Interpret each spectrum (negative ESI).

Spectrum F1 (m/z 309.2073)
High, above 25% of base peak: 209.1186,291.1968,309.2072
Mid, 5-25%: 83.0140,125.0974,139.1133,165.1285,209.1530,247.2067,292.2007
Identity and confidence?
The ion is C18H29O4-. Class: Fatty Acyls. Collision energy 27.5.
Annotated peaks: 309.2072 C18H29O4- (precursor); 291.1968 C18H27O3-; 247.2067 C17H27O-; 209.1186 C12H17O3-; 165.1285 C11H17O-; 139.1133 C9H15O-; 125.0974 C8H13O-; 83.0140 C4H3O2-

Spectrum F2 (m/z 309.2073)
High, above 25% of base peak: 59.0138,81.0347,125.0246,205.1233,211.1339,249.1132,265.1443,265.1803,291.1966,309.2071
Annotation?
The ion is C18H29O4-. Collision energy 27.5.
Annotated peaks: 309.2071 C18H29O4- (precursor); 291.1966 C18H27O3-; 265.1443 C15H21O4-; 211.1339 C12H19O3-; 205.1233 C13H17O2-; 125.0246 C6H5O3-; 81.0347 C5H5O-; 59.0138 C2H3O2-

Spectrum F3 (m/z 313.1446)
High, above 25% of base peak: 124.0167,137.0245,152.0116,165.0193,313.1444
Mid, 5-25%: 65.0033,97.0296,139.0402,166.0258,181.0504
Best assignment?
C19H21O4-; most likely C19H22O4 as [M-H]-. No structure assigned. Collision energy 27.5.
Annotated peaks: 313.1444 C19H21O4- (precursor); 181.0504 C9H9O4-; 165.0193 C8H5O4-; 152.0116 C7H4O4-•; 139.0402 C7H7O3-; 137.0245 C7H5O3-; 124.0167 C6H4O3-•; 97.0296 C5H5O2-; 65.0033 C4HO-

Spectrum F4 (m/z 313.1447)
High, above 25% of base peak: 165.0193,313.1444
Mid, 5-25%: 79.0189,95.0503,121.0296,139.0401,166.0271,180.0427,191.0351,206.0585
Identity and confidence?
C19H21O4-; most likely C19H22O4 as [M-H]-. No structure assigned. Collision energy 27.5.
Annotated peaks: 313.1444 C19H21O4- (precursor); 206.0585 C11H10O4-•; 191.0351 C10H7O4-; 180.0427 C9H8O4-•; 166.0271 C8H6O4-•; 165.0193 C8H5O4-; 139.0401 C7H7O3-; 121.0296 C7H5O2-; 95.0503 C6H7O-; 79.0189 C5H3O-

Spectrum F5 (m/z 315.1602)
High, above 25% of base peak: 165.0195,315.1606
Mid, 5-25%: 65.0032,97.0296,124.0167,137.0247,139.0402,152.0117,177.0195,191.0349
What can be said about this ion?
C19H23O4-; most likely C19H24O4 as [M-H]-. No structure assigned. Collision energy 27.5.
Annotated peaks: 315.1606 C19H23O4- (precursor); 191.0349 C10H7O4-; 177.0195 C9H5O4-; 165.0195 C8H5O4-; 152.0117 C7H4O4-•; 139.0402 C7H7O3-; 137.0247 C7H5O3-; 124.0167 C6H4O3-•; 97.0296 C5H5O2-; 65.0032 C4HO-

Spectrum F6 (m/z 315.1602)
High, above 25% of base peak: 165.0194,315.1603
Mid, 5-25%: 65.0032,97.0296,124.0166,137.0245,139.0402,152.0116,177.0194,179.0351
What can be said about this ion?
C19H23O4-; most likely C19H24O4 as [M-H]-. No structure assigned. Collision energy 27.5.
Annotated peaks: 315.1603 C19H23O4- (precursor); 179.0351 C9H7O4-; 177.0194 C9H5O4-; 165.0194 C8H5O4-; 152.0116 C7H4O4-•; 139.0402 C7H7O3-; 137.0245 C7H5O3-; 124.0166 C6H4O3-•; 97.0296 C5H5O2-; 65.0032 C4HO-

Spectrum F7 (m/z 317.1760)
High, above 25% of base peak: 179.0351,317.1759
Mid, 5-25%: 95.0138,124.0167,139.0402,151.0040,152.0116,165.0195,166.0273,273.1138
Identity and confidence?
C19H25O4-; most likely C19H26O4 as [M-H]-. No structure assigned. Collision energy 27.5.
Annotated peaks: 317.1759 C19H25O4- (precursor); 273.1138 C16H17O4-; 179.0351 C9H7O4-; 166.0273 C8H6O4-•; 165.0195 C8H5O4-; 152.0116 C7H4O4-•; 139.0402 C7H7O3-; 124.0167 C6H4O3-•; 95.0138 C5H3O2-

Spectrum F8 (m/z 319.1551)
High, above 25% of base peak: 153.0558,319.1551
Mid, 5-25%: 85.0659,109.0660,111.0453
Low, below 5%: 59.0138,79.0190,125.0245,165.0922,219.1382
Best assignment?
C18H23O5-; most likely C18H24O5 as [M-H]-. No structure assigned. Collision energy 27.5.
Annotated peaks: 319.1551 C18H23O5- (precursor); 165.0922 C10H13O2-; 153.0558 C8H9O3-; 125.0245 C6H5O3-; 111.0453 C6H7O2-; 109.0660 C7H9O-; 85.0659 C5H9O-; 79.0190 C5H3O-; 59.0138 C2H3O2-

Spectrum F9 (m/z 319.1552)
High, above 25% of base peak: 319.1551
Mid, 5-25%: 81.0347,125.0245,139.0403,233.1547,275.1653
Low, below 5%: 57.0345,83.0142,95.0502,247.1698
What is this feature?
C18H23O5-; most likely C18H24O5 as [M-H]-. No structure assigned. Collision energy 27.5.
Annotated peaks: 319.1551 C18H23O5- (precursor); 275.1653 C17H23O3-; 247.1698 C16H23O2-; 233.1547 C15H21O2-; 139.0403 C7H7O3-; 125.0245 C6H5O3-; 95.0502 C6H7O-; 83.0142 C4H3O2-; 81.0347 C5H5O-; 57.0345 C3H5O-

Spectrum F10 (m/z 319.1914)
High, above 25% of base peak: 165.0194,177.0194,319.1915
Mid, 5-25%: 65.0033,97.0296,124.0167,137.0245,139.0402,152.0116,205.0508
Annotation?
C19H27O4-; most likely C19H28O4 as [M-H]-. No structure assigned. Collision energy 27.5.
Annotated peaks: 319.1915 C19H27O4- (precursor); 205.0508 C11H9O4-; 177.0194 C9H5O4-; 165.0194 C8H5O4-; 152.0116 C7H4O4-•; 139.0402 C7H7O3-; 137.0245 C7H5O3-; 124.0167 C6H4O3-•; 97.0296 C5H5O2-; 65.0033 C4HO-

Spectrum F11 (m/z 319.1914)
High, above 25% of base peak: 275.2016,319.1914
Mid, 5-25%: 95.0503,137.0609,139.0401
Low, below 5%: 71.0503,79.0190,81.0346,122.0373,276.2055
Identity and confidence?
C19H27O4-; most likely C19H28O4 as [M-H]-. No structure assigned. Class: Organooxygen compounds. Collision energy 27.5.
Annotated peaks: 319.1914 C19H27O4- (precursor); 275.2016 C18H27O2-; 139.0401 C7H7O3-; 137.0609 C8H9O2-; 95.0503 C6H7O-; 81.0346 C5H5O-; 79.0190 C5H3O-; 71.0503 C4H7O-

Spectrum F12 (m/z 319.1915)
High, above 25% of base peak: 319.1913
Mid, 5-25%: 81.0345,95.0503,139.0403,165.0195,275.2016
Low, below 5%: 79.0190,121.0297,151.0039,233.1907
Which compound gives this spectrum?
C19H27O4-; most likely C19H28O4 as [M-H]-. No structure assigned. Class: Organooxygen compounds. Collision energy 27.5.
Annotated peaks: 319.1913 C19H27O4- (precursor); 275.2016 C18H27O2-; 233.1907 C16H25O-; 165.0195 C8H5O4-; 139.0403 C7H7O3-; 121.0297 C7H5O2-; 95.0503 C6H7O-; 81.0345 C5H5O-; 79.0190 C5H3O-

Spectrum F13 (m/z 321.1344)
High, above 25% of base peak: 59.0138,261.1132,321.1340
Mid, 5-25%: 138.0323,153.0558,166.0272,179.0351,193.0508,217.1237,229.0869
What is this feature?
The ion is C17H21O6-. Collision energy 27.5.
Annotated peaks: 321.1340 C17H21O6- (precursor); 261.1132 C15H17O4-; 229.0869 C14H13O3-; 217.1237 C14H17O2-; 193.0508 C10H9O4-; 179.0351 C9H7O4-; 166.0272 C8H6O4-•; 153.0558 C8H9O3-; 138.0323 C7H6O3-•; 59.0138 C2H3O2-

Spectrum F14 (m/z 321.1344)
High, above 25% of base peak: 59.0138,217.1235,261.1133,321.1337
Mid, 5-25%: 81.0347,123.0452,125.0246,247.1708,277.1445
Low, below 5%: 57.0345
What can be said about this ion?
The ion is C17H21O6-. Class: Organooxygen compounds. Collision energy 27.5.
Annotated peaks: 321.1337 C17H21O6- (precursor); 277.1445 C16H21O4-; 261.1133 C15H17O4-; 217.1235 C14H17O2-; 125.0246 C6H5O3-; 123.0452 C7H7O2-; 81.0347 C5H5O-; 59.0138 C2H3O2-; 57.0345 C3H5O-

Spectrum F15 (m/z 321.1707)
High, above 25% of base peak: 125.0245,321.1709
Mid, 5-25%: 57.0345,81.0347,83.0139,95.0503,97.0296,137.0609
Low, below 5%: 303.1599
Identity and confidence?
C18H25O5-; most likely C18H26O5 as [M-H]-. No structure assigned. Collision energy 27.5.
Structure candidates for C18H26O5 [M-H]-, most likely first: CCCCCCCCCC1(O)CC(=O)c2c(O)cc(O)cc2O1 (in silico) (0.10); CCCCCCCCCC(O)=CC(=O)c1c(O)cc(O)cc1O (in silico) (0.05); something else (0.85)
Annotated peaks: 321.1709 C18H25O5- (precursor); 303.1599 C18H23O4-; 137.0609 C8H9O2-; 125.0245 C6H5O3-; 97.0296 C5H5O2-; 95.0503 C6H7O-; 83.0139 C4H3O2-; 81.0347 C5H5O-; 57.0345 C3H5O-

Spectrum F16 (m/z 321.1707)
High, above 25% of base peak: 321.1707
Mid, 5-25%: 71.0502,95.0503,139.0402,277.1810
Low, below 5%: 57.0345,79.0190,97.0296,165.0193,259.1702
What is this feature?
C18H25O5-; most likely C18H26O5 as [M-H]-. No structure assigned. Collision energy 27.5.
Annotated peaks: 321.1707 C18H25O5- (precursor); 277.1810 C17H25O3-; 259.1702 C17H23O2-; 165.0193 C8H5O4-; 139.0402 C7H7O3-; 97.0296 C5H5O2-; 95.0503 C6H7O-; 79.0190 C5H3O-; 71.0502 C4H7O-; 57.0345 C3H5O-

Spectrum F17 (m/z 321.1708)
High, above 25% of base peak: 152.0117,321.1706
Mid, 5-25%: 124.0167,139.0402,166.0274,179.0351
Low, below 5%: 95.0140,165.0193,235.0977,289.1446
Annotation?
C18H25O5-; most likely C18H26O5 as [M-H]-. No structure assigned. Collision energy 27.5.
Annotated peaks: 321.1706 C18H25O5- (precursor); 289.1446 C17H21O4-; 235.0977 C13H15O4-; 179.0351 C9H7O4-; 166.0274 C8H6O4-•; 165.0193 C8H5O4-; 152.0117 C7H4O4-•; 139.0402 C7H7O3-; 124.0167 C6H4O3-•; 95.0140 C5H3O2-

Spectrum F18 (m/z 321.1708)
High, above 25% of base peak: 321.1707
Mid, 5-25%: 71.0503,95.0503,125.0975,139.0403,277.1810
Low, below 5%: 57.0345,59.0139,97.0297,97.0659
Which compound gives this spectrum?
C18H25O5-; most likely C18H26O5 as [M-H]-. No structure assigned. Collision energy 27.5.
Annotated peaks: 321.1707 C18H25O5- (precursor); 277.1810 C17H25O3-; 139.0403 C7H7O3-; 125.0975 C8H13O-; 97.0659 C6H9O-; 97.0297 C5H5O2-; 95.0503 C6H7O-; 71.0503 C4H7O-; 59.0139 C2H3O2-; 57.0345 C3H5O-

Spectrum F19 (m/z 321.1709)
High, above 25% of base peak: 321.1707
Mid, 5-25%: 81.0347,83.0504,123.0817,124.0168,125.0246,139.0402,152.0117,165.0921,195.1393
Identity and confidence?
C18H25O5-; most likely C18H26O5 as [M-H]-. No structure assigned. Collision energy 27.5.
Structure candidates for C18H26O5 [M-H]-, most likely first: CCCCCCC(=O)CCCCC(=O)c1c(O)cc(O)cc1O (in silico) (0.13); something else (0.87)
Annotated peaks: 321.1707 C18H25O5- (precursor); 195.1393 C12H19O2-; 165.0921 C10H13O2-; 152.0117 C7H4O4-•; 139.0402 C7H7O3-; 125.0246 C6H5O3-; 124.0168 C6H4O3-•; 123.0817 C8H11O-; 83.0504 C5H7O-; 81.0347 C5H5O-

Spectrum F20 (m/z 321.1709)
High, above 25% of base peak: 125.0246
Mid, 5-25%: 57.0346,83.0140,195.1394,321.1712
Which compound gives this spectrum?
C18H25O5-; most likely C18H26O5 as [M-H]-. No structure assigned. Collision energy 27.5.
Structure candidates for C18H26O5 [M-H]-, most likely first: CCCCCCCCCC1(O)CC(=O)c2c(O)cc(O)cc2O1 (in silico) (0.10); CCCCCCCCCC(O)=CC(=O)c1c(O)cc(O)cc1O (in silico) (0.05); something else (0.85)
Annotated peaks: 321.1712 C18H25O5- (precursor); 195.1394 C12H19O2-; 125.0246 C6H5O3-; 83.0140 C4H3O2-; 57.0346 C3H5O-

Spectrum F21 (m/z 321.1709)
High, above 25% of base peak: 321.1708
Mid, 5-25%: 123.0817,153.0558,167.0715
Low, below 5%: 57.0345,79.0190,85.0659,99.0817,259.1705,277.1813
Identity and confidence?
C18H25O5-; most likely C18H26O5 as [M-H]-. No structure assigned. Collision energy 27.5.
Annotated peaks: 321.1708 C18H25O5- (precursor); 277.1813 C17H25O3-; 259.1705 C17H23O2-; 167.0715 C9H11O3-; 153.0558 C8H9O3-; 123.0817 C8H11O-; 99.0817 C6H11O-; 85.0659 C5H9O-; 79.0190 C5H3O-; 57.0345 C3H5O-

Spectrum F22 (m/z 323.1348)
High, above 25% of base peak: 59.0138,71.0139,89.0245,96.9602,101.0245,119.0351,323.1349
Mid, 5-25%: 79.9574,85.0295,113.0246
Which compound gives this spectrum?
The ion is C13H23O9-. Collision energy 27.5.
Annotated peaks: 323.1349 C13H23O9- (precursor); 119.0351 C4H7O4-; 113.0246 C5H5O3-; 101.0245 C4H5O3-; 89.0245 C3H5O3-; 85.0295 C4H5O2-; 71.0139 C3H3O2-; 59.0138 C2H3O2-

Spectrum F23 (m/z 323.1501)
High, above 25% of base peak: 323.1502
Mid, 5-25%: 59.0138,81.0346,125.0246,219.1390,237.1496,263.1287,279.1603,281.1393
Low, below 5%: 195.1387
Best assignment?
The ion is C17H23O6-. Collision energy 27.5.
Annotated peaks: 323.1502 C17H23O6- (precursor); 281.1393 C15H21O5-; 279.1603 C16H23O4-; 263.1287 C15H19O4-; 237.1496 C14H21O3-; 219.1390 C14H19O2-; 195.1387 C12H19O2-; 125.0246 C6H5O3-; 81.0346 C5H5O-; 59.0138 C2H3O2-

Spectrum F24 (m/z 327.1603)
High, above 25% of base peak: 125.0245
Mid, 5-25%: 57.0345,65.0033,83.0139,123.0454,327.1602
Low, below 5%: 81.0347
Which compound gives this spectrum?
C20H23O4-; most likely C20H24O4 as [M-H]-. No structure assigned. Collision energy 27.5.
Annotated peaks: 327.1602 C20H23O4- (precursor); 125.0245 C6H5O3-; 123.0454 C7H7O2-; 83.0139 C4H3O2-; 81.0347 C5H5O-; 65.0033 C4HO-; 57.0345 C3H5O-

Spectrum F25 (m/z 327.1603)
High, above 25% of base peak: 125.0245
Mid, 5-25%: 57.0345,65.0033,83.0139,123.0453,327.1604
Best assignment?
C20H23O4-; most likely C20H24O4 as [M-H]-. No structure assigned. Collision energy 27.5.
Annotated peaks: 327.1604 C20H23O4- (precursor); 125.0245 C6H5O3-; 123.0453 C7H7O2-; 83.0139 C4H3O2-; 65.0033 C4HO-; 57.0345 C3H5O-

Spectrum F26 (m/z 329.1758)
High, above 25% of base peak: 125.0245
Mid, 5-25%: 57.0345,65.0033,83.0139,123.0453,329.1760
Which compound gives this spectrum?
C20H25O4-; most likely C20H26O4 as [M-H]-. No structure assigned. Collision energy 27.5.
Structure candidates for C20H26O4 [M-H]-, most likely first: CCC=CCC=CCC=CCCCC(=O)c1c(O)cc(O)cc1O (in silico) (0.10); something else (0.90)
Annotated peaks: 329.1760 C20H25O4- (precursor); 125.0245 C6H5O3-; 123.0453 C7H7O2-; 83.0139 C4H3O2-; 65.0033 C4HO-; 57.0345 C3H5O-

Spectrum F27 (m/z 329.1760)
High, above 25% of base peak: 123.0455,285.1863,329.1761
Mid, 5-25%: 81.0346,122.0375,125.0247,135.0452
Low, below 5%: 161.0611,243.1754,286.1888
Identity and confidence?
C20H25O4-; most likely C20H26O4 as [M-H]-. No structure assigned. Collision energy 27.5.
Annotated peaks: 329.1761 C20H25O4- (precursor); 285.1863 C19H25O2-; 243.1754 C17H23O-; 161.0611 C10H9O2-; 135.0452 C8H7O2-; 125.0247 C6H5O3-; 123.0455 C7H7O2-; 122.0375 C7H6O2-•; 81.0346 C5H5O-

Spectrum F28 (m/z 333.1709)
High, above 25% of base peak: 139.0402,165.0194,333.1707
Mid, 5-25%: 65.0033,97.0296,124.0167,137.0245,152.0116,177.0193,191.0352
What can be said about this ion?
C19H25O5-; most likely C19H26O5 as [M-H]-. No structure assigned. Collision energy 27.5.
Annotated peaks: 333.1707 C19H25O5- (precursor); 191.0352 C10H7O4-; 177.0193 C9H5O4-; 165.0194 C8H5O4-; 152.0116 C7H4O4-•; 139.0402 C7H7O3-; 137.0245 C7H5O3-; 124.0167 C6H4O3-•; 97.0296 C5H5O2-; 65.0033 C4HO-

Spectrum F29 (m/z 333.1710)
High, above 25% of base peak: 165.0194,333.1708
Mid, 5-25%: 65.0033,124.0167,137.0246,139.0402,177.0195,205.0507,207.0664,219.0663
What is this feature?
C19H25O5-; most likely C19H26O5 as [M-H]-. No structure assigned. Collision energy 27.5.
Annotated peaks: 333.1708 C19H25O5- (precursor); 219.0663 C12H11O4-; 207.0664 C11H11O4-; 205.0507 C11H9O4-; 177.0195 C9H5O4-; 165.0194 C8H5O4-; 139.0402 C7H7O3-; 137.0246 C7H5O3-; 124.0167 C6H4O3-•; 65.0033 C4HO-

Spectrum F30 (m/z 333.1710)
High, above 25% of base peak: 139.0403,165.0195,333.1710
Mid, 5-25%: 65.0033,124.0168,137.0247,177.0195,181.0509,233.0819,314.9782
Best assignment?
C19H25O5-; most likely C19H26O5 as [M-H]-. No structure assigned. Collision energy 27.5.
Annotated peaks: 333.1710 C19H25O5- (precursor); 233.0819 C13H13O4-; 181.0509 C9H9O4-; 177.0195 C9H5O4-; 165.0195 C8H5O4-; 139.0403 C7H7O3-; 137.0247 C7H5O3-; 124.0168 C6H4O3-•; 65.0033 C4HO-

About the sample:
Study organism: Syzygium hancei
Acquired on: Q Exactive
Study: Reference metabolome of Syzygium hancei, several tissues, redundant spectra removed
